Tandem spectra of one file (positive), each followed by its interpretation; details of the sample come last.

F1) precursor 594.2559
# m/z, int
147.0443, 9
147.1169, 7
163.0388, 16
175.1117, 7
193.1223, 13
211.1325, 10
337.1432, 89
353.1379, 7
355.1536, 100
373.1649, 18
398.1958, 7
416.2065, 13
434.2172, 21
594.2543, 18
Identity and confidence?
Composition C29H40NO12+; not identified further. Confidence 0.91. Retention 351 s.
Annotated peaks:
  m/z 594.2543 C29H40NO12+ (precursor)
  m/z 434.2172 C23H32NO7+
  m/z 416.2065 C23H30NO6+
  m/z 398.1958 C23H28NO5+
  m/z 373.1649 C21H25O6+
  m/z 355.1536 C21H23O5+
  m/z 353.1379 C21H21O5+
  m/z 337.1432 C21H21O4+
  m/z 211.1325 C12H19O3+
  m/z 193.1223 C12H17O2+
  m/z 175.1117 C12H15O+
  m/z 163.0388 C9H7O3+
  m/z 147.1169 C11H15+
  m/z 147.0443 C9H7O2+

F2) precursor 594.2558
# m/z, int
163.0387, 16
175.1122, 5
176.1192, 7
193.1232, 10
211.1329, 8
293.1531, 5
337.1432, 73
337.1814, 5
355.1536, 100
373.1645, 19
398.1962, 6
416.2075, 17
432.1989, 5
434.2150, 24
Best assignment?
Composition C29H40NO12+; not identified further. Confidence 0.91. Retention 352 s.
Annotated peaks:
  m/z 434.2150 C20H34O10+•
  m/z 416.2075 C23H30NO6+
  m/z 398.1962 C23H28NO5+
  m/z 373.1645 C21H25O6+
  m/z 355.1536 C21H23O5+
  m/z 337.1814 C22H25O3+
  m/z 337.1432 C21H21O4+
  m/z 293.1531 C20H21O2+
  m/z 211.1329 C12H19O3+
  m/z 193.1232 C12H17O2+
  m/z 175.1122 C12H15O+
  m/z 163.0387 C9H7O3+

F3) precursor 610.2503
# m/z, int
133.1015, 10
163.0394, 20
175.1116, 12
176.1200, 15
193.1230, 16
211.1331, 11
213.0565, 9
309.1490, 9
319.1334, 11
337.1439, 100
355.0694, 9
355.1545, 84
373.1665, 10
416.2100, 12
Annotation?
Composition C29H40NO13+; not identified further. Confidence 0.93. Retention 353 s.
Annotated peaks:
  m/z 373.1665 C21H25O6+
  m/z 355.1545 C21H23O5+
  m/z 337.1439 C21H21O4+
  m/z 319.1334 C21H19O3+
  m/z 309.1490 C20H21O3+
  m/z 211.1331 C12H19O3+
  m/z 193.1230 C12H17O2+
  m/z 176.1200 C12H16O+•
  m/z 175.1116 C12H15O+
  m/z 163.0394 C9H7O3+
  m/z 133.1015 C10H13+

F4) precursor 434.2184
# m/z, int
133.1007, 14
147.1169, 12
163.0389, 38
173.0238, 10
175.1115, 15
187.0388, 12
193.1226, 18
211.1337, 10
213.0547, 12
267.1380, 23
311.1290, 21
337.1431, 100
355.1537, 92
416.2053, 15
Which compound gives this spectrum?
Composition C23H32NO7+; not identified further. Confidence 0.93. Retention 354 s.
Annotated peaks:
  m/z 355.1537 C21H23O5+ (C2H9NO2 lost)
  m/z 337.1431 C21H21O4+ (C2H11NO3 lost)
  m/z 267.1380 C18H19O2+
  m/z 213.0547 C13H9O3+
  m/z 211.1337 C12H19O3+
  m/z 193.1226 C12H17O2+
  m/z 187.0388 C11H7O3+
  m/z 175.1115 C12H15O+
  m/z 163.0389 C9H7O3+
  m/z 147.1169 C11H15+
  m/z 133.1007 C10H13+

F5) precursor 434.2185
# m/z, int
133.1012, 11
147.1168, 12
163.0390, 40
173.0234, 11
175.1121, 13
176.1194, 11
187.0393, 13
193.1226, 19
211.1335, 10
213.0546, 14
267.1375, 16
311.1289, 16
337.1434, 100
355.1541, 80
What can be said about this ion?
Composition C23H32NO7+; not identified further. Confidence 0.93. Retention 355 s.
Annotated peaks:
  m/z 355.1541 C21H23O5+ (C2H9NO2 lost)
  m/z 337.1434 C21H21O4+ (C2H11NO3 lost)
  m/z 267.1375 C18H19O2+
  m/z 213.0546 C13H9O3+
  m/z 211.1335 C12H19O3+
  m/z 193.1226 C12H17O2+
  m/z 187.0393 C11H7O3+
  m/z 176.1194 C12H16O+•
  m/z 175.1121 C12H15O+
  m/z 163.0390 C9H7O3+
  m/z 147.1168 C11H15+
  m/z 133.1012 C10H13+

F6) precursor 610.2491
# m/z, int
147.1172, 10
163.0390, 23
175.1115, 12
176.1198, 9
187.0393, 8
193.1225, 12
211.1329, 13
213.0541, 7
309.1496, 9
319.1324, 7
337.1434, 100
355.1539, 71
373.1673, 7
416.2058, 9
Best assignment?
Composition C29H40NO13+; not identified further. Confidence 0.93. Retention 355 s.
Annotated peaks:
  m/z 416.2058 C23H30NO6+
  m/z 355.1539 C21H23O5+
  m/z 337.1434 C21H21O4+
  m/z 319.1324 C21H19O3+
  m/z 309.1496 C20H21O3+
  m/z 213.0541 C13H9O3+
  m/z 211.1329 C12H19O3+
  m/z 193.1225 C12H17O2+
  m/z 187.0393 C11H7O3+
  m/z 175.1115 C12H15O+
  m/z 163.0390 C9H7O3+
  m/z 147.1172 C11H15+

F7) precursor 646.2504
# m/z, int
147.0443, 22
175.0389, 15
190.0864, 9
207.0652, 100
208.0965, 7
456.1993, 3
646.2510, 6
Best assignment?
Composition C32H40NO13+; not identified further. Confidence 0.90. Retention 359 s.
Annotated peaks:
  m/z 646.2510 C32H40NO13+ (precursor)
  m/z 208.0965 C11H14NO3+
  m/z 207.0652 C11H11O4+
  m/z 190.0864 C11H12NO2+
  m/z 175.0389 C10H7O3+
  m/z 147.0443 C9H7O2+

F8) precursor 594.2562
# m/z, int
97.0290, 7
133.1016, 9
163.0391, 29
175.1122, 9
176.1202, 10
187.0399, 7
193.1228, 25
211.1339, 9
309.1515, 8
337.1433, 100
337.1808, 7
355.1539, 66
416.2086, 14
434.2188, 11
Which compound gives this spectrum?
Composition C29H40NO12+; not identified further. Confidence 0.91. Retention 361 s.
Annotated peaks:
  m/z 434.2188 C23H32NO7+
  m/z 416.2086 C23H30NO6+
  m/z 355.1539 C21H23O5+
  m/z 337.1808 C22H25O3+
  m/z 337.1433 C21H21O4+
  m/z 211.1339 C12H19O3+
  m/z 193.1228 C12H17O2+
  m/z 187.0399 C11H7O3+
  m/z 175.1122 C12H15O+
  m/z 163.0391 C9H7O3+
  m/z 133.1016 C10H13+
  m/z 97.0290 C5H5O2+

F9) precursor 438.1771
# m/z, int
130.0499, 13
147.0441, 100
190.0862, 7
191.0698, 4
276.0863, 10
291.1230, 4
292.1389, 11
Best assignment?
Composition C21H28NO9+; not identified further. Confidence 0.91. Retention 361 s.
Annotated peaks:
  m/z 292.1389 C12H22NO7+
  m/z 291.1230 C16H19O5+
  m/z 276.0863 C14H14NO5+
  m/z 190.0862 C11H12NO2+
  m/z 147.0441 C9H7O2+
  m/z 130.0499 C5H8NO3+

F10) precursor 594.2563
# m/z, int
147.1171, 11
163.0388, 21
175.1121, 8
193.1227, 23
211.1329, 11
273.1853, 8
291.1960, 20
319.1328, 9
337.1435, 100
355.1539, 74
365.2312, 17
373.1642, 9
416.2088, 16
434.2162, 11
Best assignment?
Composition C29H40NO12+; not identified further. Confidence 0.91. Retention 361 s.
Annotated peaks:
  m/z 434.2162 C23H32NO7+
  m/z 416.2088 C23H30NO6+
  m/z 373.1642 C21H25O6+
  m/z 365.2312 C21H33O5+
  m/z 355.1539 C21H23O5+
  m/z 337.1435 C21H21O4+
  m/z 319.1328 C21H19O3+
  m/z 291.1960 C18H27O3+
  m/z 273.1853 C18H25O2+
  m/z 211.1329 C12H19O3+
  m/z 193.1227 C12H17O2+
  m/z 175.1121 C12H15O+
  m/z 163.0388 C9H7O3+
  m/z 147.1171 C11H15+

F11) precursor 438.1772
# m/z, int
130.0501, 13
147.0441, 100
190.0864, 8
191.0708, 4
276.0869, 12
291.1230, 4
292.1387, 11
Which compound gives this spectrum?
Composition C21H28NO9+; not identified further. Confidence 0.91. Retention 362 s.
Annotated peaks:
  m/z 292.1387 C12H22NO7+
  m/z 291.1230 C16H19O5+
  m/z 276.0869 C14H14NO5+
  m/z 190.0864 C11H12NO2+
  m/z 147.0441 C9H7O2+
  m/z 130.0501 C5H8NO3+

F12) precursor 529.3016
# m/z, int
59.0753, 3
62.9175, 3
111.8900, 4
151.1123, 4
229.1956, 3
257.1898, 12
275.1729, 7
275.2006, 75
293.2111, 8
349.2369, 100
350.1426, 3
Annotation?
Ion C27H45O10+, likely [M+H]+ of C27H44O10; structure open. Likely class: Fatty Acyls. Confidence 0.93. Retention 364 s.
Candidates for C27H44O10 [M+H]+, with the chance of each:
  CCC=CCC1C(=O)C=CC1CCCCCCCC(=O)OCC(O)COC1OC(CO)C(O)C(O)C1O, p=12%
  not listed, p=88%
Annotated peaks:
  m/z 349.2369 C21H33O4+
  m/z 293.2111 C18H29O3+
  m/z 275.2006 C18H27O2+
  m/z 257.1898 C18H25O+

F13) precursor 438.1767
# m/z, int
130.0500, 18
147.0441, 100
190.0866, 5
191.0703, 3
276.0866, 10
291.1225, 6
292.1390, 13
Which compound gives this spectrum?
Composition C21H28NO9+; not identified further. Confidence 0.91. Retention 365 s.
Annotated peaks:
  m/z 292.1390 C12H22NO7+
  m/z 291.1225 C16H19O5+
  m/z 276.0866 C14H14NO5+
  m/z 190.0866 C11H12NO2+
  m/z 147.0441 C9H7O2+
  m/z 130.0500 C5H8NO3+

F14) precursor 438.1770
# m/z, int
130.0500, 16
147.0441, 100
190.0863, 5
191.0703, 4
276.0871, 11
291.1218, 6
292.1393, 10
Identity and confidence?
Composition C21H28NO9+; not identified further. Confidence 0.91. Retention 366 s.
Annotated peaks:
  m/z 292.1393 C12H22NO7+
  m/z 276.0871 C14H14NO5+
  m/z 191.0703 C11H11O3+
  m/z 190.0863 C11H12NO2+
  m/z 147.0441 C9H7O2+
  m/z 130.0500 C5H8NO3+

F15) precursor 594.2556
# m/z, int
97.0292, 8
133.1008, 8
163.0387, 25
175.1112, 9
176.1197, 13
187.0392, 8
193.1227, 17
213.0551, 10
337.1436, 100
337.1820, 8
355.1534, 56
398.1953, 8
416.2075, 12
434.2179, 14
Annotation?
Composition C29H40NO12+; not identified further. Confidence 0.91. Retention 368 s.
Annotated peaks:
  m/z 434.2179 C23H32NO7+
  m/z 416.2075 C23H30NO6+
  m/z 398.1953 C23H28NO5+
  m/z 355.1534 C21H23O5+
  m/z 337.1436 C21H21O4+
  m/z 213.0551 C13H9O3+
  m/z 193.1227 C12H17O2+
  m/z 187.0392 C11H7O3+
  m/z 176.1197 C12H16O+•
  m/z 175.1112 C12H15O+
  m/z 163.0387 C9H7O3+
  m/z 133.1008 C10H13+
  m/z 97.0292 C5H5O2+

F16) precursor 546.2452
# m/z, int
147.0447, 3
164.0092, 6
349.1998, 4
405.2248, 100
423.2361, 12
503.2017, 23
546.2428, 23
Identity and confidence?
Ion C23H42NNaO10P+, likely [M+Na]+ of C23H42NO10P; structure open. Confidence 0.91. Retention 370 s.
Candidates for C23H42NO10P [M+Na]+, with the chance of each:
  CCCCCC(O)C=CC1C(O)CC(O)C1CC=CCC(=O)OC(CO)COP(=O)(O)OCCN (in silico), p=20%
  not listed, p=80%
Annotated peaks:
  m/z 546.2428 C23H42NNaO10P+ (precursor)
  m/z 503.2017 C21H37NaO10P+ (C2H5N lost)
  m/z 423.2361 C21H36NaO7+
  m/z 405.2248 C21H34NaO6+
  m/z 349.1998 C18H30NaO5+
  m/z 164.0092 C2H8NNaO4P+

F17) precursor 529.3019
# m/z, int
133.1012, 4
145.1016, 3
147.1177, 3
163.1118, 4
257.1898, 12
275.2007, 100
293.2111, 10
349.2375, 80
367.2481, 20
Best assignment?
Ion C27H45O10+, likely [M+H]+ of C27H44O10; structure open. Confidence 0.96. Retention 371 s.
Candidates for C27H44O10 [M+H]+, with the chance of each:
  CCC=CCC1C(=O)C=CC1CCCCCCCC(=O)OCC(O)COC1OC(CO)C(O)C(O)C1O, p=13%
  not listed, p=87%
Annotated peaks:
  m/z 367.2481 C21H35O5+
  m/z 349.2375 C21H33O4+
  m/z 293.2111 C18H29O3+
  m/z 275.2007 C18H27O2+
  m/z 257.1898 C18H25O+
  m/z 133.1012 C10H13+

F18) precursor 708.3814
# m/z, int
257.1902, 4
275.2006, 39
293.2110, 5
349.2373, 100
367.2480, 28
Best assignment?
Ion C33H58NO15+, likely [M+NH4]+ of C33H54O15; structure open. Confidence 0.99. Retention 371 s.
Candidates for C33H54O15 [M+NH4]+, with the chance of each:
  CCC=CCC1C(=O)C=CC1CCCCCCCC(=O)OC(CO)COC1OC(COC2OC(CO)C(O)C(O)C2O)C(O)C(O)C1O, p=11%
  CCC=CCC1C(=O)C=CC1CCCCCCCC(=O)OCC(O)COC1OC(COC2OC(CO)C(O)C(O)C2O)C(O)C(O)C1O (in silico), p=4%
  not listed, p=85%
Annotated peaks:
  m/z 367.2480 C21H35O5+
  m/z 349.2373 C21H33O4+
  m/z 293.2110 C18H29O3+
  m/z 275.2006 C18H27O2+

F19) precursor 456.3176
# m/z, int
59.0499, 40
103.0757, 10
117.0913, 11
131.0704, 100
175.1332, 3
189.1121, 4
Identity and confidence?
Ion C21H46NO9+, likely [M+NH4]+ of C21H42O9; structure open. Likely class: Organooxygen compounds. Confidence 0.99. Retention 375 s.
Candidates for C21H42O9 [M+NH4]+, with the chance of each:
  CC(O)COC(C)COC(C)COC(C)COC(C)COC(C)COC(C)C(=O)O (in silico), p=15%
  CC(O)COC(C)COC(C)COC(C)COC(C)COC(C)COCCC(=O)O, p=5%
  not listed, p=80%
Annotated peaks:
  m/z 189.1121 C9H17O4+
  m/z 131.0704 C6H11O3+
  m/z 117.0913 C6H13O2+
  m/z 103.0757 C5H11O2+
  m/z 59.0499 C3H7O+

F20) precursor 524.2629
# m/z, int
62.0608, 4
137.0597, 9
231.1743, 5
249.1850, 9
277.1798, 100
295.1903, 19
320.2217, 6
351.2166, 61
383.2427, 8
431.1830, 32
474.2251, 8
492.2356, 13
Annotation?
Ion C23H43NO10P+, likely [M+H]+ of C23H42NO10P; structure open. Another ion of the same compound would help confirm this. Confidence 0.91. Retention 375 s.
Annotated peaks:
  m/z 492.2356 C22H39NO9P+ (CH4O lost)
  m/z 474.2251 C22H37NO8P+ (CH6O2 lost)
  m/z 431.1830 C20H32O8P+ (C3H11NO2 lost)
  m/z 383.2427 C21H35O6+
  m/z 351.2166 C20H31O5+
  m/z 320.2217 C19H30NO3+
  m/z 295.1903 C17H27O4+
  m/z 277.1798 C17H25O3+
  m/z 249.1850 C16H25O2+
  m/z 231.1743 C16H23O+
  m/z 137.0597 C8H9O2+
  m/z 62.0608 C2H8NO+

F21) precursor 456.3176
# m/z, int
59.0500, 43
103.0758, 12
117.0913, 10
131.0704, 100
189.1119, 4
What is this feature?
Ion C21H46NO9+, likely [M+NH4]+ of C21H42O9; structure open. Likely class: Organooxygen compounds. Confidence 0.99. Retention 376 s.
Candidates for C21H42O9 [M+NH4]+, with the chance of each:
  CC(O)COC(C)COC(C)COC(C)COC(C)COC(C)COC(C)C(=O)O (in silico), p=15%
  CC(O)COC(C)COC(C)COC(C)COC(C)COC(C)COCCC(=O)O, p=5%
  not listed, p=80%
Annotated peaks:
  m/z 189.1119 C9H17O4+
  m/z 131.0704 C6H11O3+
  m/z 117.0913 C6H13O2+
  m/z 103.0758 C5H11O2+
  m/z 59.0500 C3H7O+

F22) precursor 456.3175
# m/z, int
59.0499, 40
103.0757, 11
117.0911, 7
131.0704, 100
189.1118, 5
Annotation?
Ion C21H46NO9+, likely [M+NH4]+ of C21H42O9; structure open. Likely class: Organooxygen compounds. Confidence 0.99. Retention 377 s.
Candidates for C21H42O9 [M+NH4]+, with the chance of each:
  CC(O)COC(C)COC(C)COC(C)COC(C)COC(C)COC(C)C(=O)O (in silico), p=15%
  CC(O)COC(C)COC(C)COC(C)COC(C)COC(C)COCCC(=O)O, p=5%
  not listed, p=80%
Annotated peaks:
  m/z 189.1118 C9H17O4+
  m/z 131.0704 C6H11O3+
  m/z 117.0911 C6H13O2+
  m/z 103.0757 C5H11O2+
  m/z 59.0499 C3H7O+

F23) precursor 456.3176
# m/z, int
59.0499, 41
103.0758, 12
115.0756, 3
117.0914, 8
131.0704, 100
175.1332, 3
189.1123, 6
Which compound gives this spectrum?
Ion C21H46NO9+, likely [M+NH4]+ of C21H42O9; structure open. Confidence 0.99. Retention 379 s.
Candidates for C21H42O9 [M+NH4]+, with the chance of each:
  CC(O)COC(C)COC(C)COC(C)COC(C)COC(C)COC(C)C(=O)O (in silico), p=15%
  CC(O)COC(C)COC(C)COC(C)COC(C)COC(C)COCCC(=O)O, p=5%
  not listed, p=80%
Annotated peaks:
  m/z 189.1123 C9H17O4+
  m/z 131.0704 C6H11O3+
  m/z 117.0914 C6H13O2+
  m/z 103.0758 C5H11O2+
  m/z 59.0499 C3H7O+

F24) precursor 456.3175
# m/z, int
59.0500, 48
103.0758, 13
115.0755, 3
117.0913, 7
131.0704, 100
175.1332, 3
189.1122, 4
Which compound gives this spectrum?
Ion C21H46NO9+, likely [M+NH4]+ of C21H42O9; structure open. Confidence 0.99. Retention 381 s.
Candidates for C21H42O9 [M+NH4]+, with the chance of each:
  CC(O)COC(C)COC(C)COC(C)COC(C)COC(C)COC(C)C(=O)O (in silico), p=15%
  CC(O)COC(C)COC(C)COC(C)COC(C)COC(C)COCCC(=O)O, p=5%
  not listed, p=80%
Annotated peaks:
  m/z 189.1122 C9H17O4+
  m/z 131.0704 C6H11O3+
  m/z 117.0913 C6H13O2+
  m/z 103.0758 C5H11O2+
  m/z 59.0500 C3H7O+

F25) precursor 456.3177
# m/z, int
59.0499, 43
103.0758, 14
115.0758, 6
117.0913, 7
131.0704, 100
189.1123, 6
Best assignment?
Ion C21H46NO9+, likely [M+NH4]+ of C21H42O9; structure open. Confidence 0.99. Retention 382 s.
Candidates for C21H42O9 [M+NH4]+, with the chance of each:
  CC(O)COC(C)COC(C)COC(C)COC(C)COC(C)COC(C)C(=O)O (in silico), p=15%
  CC(O)COC(C)COC(C)COC(C)COC(C)COC(C)COCCC(=O)O, p=5%
  not listed, p=80%
Annotated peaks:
  m/z 189.1123 C9H17O4+
  m/z 131.0704 C6H11O3+
  m/z 117.0913 C6H13O2+
  m/z 115.0758 C6H11O2+
  m/z 103.0758 C5H11O2+
  m/z 59.0499 C3H7O+

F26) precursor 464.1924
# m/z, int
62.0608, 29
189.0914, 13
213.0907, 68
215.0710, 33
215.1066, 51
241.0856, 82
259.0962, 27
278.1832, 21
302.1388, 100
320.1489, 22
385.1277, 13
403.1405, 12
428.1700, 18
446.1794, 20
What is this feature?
Composition C23H30NO9+; not identified further. Confidence 0.94. Retention 384 s.
Annotated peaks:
  m/z 428.1700 C23H26NO7+ (2 H2O lost)
  m/z 403.1405 C21H23O8+ (C2H7NO lost)
  m/z 385.1277 C21H21O7+ (C2H9NO2 lost)
  m/z 320.1489 C17H22NO5+
  m/z 302.1388 C17H20NO4+
  m/z 259.0962 C15H15O4+
  m/z 241.0856 C15H13O3+
  m/z 215.1066 C14H15O2+
  m/z 215.0710 C13H11O3+
  m/z 213.0907 C14H13O2+
  m/z 189.0914 C12H13O2+
  m/z 62.0608 C2H8NO+

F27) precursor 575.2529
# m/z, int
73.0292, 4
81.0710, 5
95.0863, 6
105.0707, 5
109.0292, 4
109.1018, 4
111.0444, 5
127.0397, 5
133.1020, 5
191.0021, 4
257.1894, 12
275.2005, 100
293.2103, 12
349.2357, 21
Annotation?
Best formula C29H31FN8O4 as [M+H]+; not identified further. Retention 396 s.
Annotated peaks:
  m/z 109.1018 C8H13+
  m/z 95.0863 C7H11+

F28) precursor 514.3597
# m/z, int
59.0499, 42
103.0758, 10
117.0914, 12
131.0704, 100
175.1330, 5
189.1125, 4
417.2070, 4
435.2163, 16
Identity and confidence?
Ion C24H52NO10+, likely [M+NH4]+ of C24H48O10; structure open. Confidence 0.97. Retention 401 s.
Candidates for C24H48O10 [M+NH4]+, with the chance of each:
  CC(O)COC(C)COC(C)COC(C)COC(C)COC(C)COC(C)COC(C)C(=O)O (in silico), p=16%
  CC(O)COC(C)COC(C)COC(C)C(=O)OC(C)COC(C)COC(C)COC(C)CO, p=8%
  CC(O)COC(C)COC(C)COC(C)COC(C)COC(C)COC(C)COCCC(=O)O, p=4%
  not listed, p=72%
Annotated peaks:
  m/z 189.1125 C9H17O4+
  m/z 175.1330 C9H19O3+
  m/z 131.0704 C6H11O3+
  m/z 117.0914 C6H13O2+
  m/z 103.0758 C5H11O2+
  m/z 59.0499 C3H7O+

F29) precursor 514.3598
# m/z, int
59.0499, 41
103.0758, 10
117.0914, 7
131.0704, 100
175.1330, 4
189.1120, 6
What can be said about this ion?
Ion C24H52NO10+, likely [M+NH4]+ of C24H48O10; structure open. Confidence 0.98. Retention 403 s.
Candidates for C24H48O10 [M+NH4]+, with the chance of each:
  CC(O)COC(C)COC(C)COC(C)COC(C)COC(C)COC(C)COC(C)C(=O)O (in silico), p=16%
  CC(O)COC(C)COC(C)COC(C)C(=O)OC(C)COC(C)COC(C)COC(C)CO, p=8%
  CC(O)COC(C)COC(C)COC(C)COC(C)COC(C)COC(C)COCCC(=O)O, p=4%
  not listed, p=72%
Annotated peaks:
  m/z 189.1120 C9H17O4+
  m/z 131.0704 C6H11O3+
  m/z 117.0914 C6H13O2+
  m/z 103.0758 C5H11O2+
  m/z 59.0499 C3H7O+

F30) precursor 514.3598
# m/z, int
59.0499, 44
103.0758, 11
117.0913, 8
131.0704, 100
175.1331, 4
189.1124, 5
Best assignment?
Ion C24H52NO10+, likely [M+NH4]+ of C24H48O10; structure open. Confidence 0.98. Retention 404 s.
Candidates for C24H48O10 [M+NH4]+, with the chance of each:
  CC(O)COC(C)COC(C)COC(C)COC(C)COC(C)COC(C)COC(C)C(=O)O (in silico), p=16%
  CC(O)COC(C)COC(C)COC(C)C(=O)OC(C)COC(C)COC(C)COC(C)CO, p=8%
  CC(O)COC(C)COC(C)COC(C)COC(C)COC(C)COC(C)COCCC(=O)O, p=4%
  not listed, p=72%
Annotated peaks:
  m/z 189.1124 C9H17O4+
  m/z 175.1331 C9H19O3+
  m/z 131.0704 C6H11O3+
  m/z 117.0913 C6H13O2+
  m/z 103.0758 C5H11O2+
  m/z 59.0499 C3H7O+

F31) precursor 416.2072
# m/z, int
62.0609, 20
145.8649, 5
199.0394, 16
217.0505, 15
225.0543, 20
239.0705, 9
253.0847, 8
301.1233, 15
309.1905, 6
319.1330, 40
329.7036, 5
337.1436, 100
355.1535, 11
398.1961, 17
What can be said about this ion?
Composition C23H30NO6+; not identified further. Confidence 0.97. Retention 406 s.
Annotated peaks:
  m/z 398.1961 C23H28NO5+ (H2O lost)
  m/z 355.1535 C21H23O5+ (C2H7NO lost)
  m/z 337.1436 C21H21O4+ (C2H9NO2 lost)
  m/z 319.1330 C21H19O3+ (C2H11NO3 lost)
  m/z 301.1233 C21H17O2+
  m/z 239.0705 C15H11O3+
  m/z 225.0543 C14H9O3+
  m/z 217.0505 C12H9O4+
  m/z 199.0394 C12H7O3+
  m/z 62.0609 C2H8NO+

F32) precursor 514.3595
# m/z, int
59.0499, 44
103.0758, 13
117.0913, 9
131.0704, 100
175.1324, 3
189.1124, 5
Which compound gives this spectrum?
Ion C24H52NO10+, likely [M+NH4]+ of C24H48O10; structure open. Confidence 0.98. Retention 407 s.
Candidates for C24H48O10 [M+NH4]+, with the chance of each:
  CC(O)COC(C)COC(C)COC(C)COC(C)COC(C)COC(C)COC(C)C(=O)O (in silico), p=16%
  CC(O)COC(C)COC(C)COC(C)C(=O)OC(C)COC(C)COC(C)COC(C)CO, p=8%
  CC(O)COC(C)COC(C)COC(C)COC(C)COC(C)COC(C)COCCC(=O)O, p=4%
  not listed, p=72%
Annotated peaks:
  m/z 189.1124 C9H17O4+
  m/z 131.0704 C6H11O3+
  m/z 117.0913 C6H13O2+
  m/z 103.0758 C5H11O2+
  m/z 59.0499 C3H7O+

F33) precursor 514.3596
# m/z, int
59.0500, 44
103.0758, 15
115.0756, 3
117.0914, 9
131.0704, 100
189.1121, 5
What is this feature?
Ion C24H52NO10+, likely [M+NH4]+ of C24H48O10; structure open. Confidence 0.98. Retention 408 s.
Candidates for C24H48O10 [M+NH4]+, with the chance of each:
  CC(O)COC(C)COC(C)COC(C)COC(C)COC(C)COC(C)COC(C)C(=O)O (in silico), p=16%
  CC(O)COC(C)COC(C)COC(C)C(=O)OC(C)COC(C)COC(C)COC(C)CO, p=8%
  CC(O)COC(C)COC(C)COC(C)COC(C)COC(C)COC(C)COCCC(=O)O, p=4%
  not listed, p=72%
Annotated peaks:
  m/z 189.1121 C9H17O4+
  m/z 131.0704 C6H11O3+
  m/z 117.0914 C6H13O2+
  m/z 103.0758 C5H11O2+
  m/z 59.0500 C3H7O+

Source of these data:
Source: Pachystachys lutea
Mass spectrometer: Orbitrap Fusion
Study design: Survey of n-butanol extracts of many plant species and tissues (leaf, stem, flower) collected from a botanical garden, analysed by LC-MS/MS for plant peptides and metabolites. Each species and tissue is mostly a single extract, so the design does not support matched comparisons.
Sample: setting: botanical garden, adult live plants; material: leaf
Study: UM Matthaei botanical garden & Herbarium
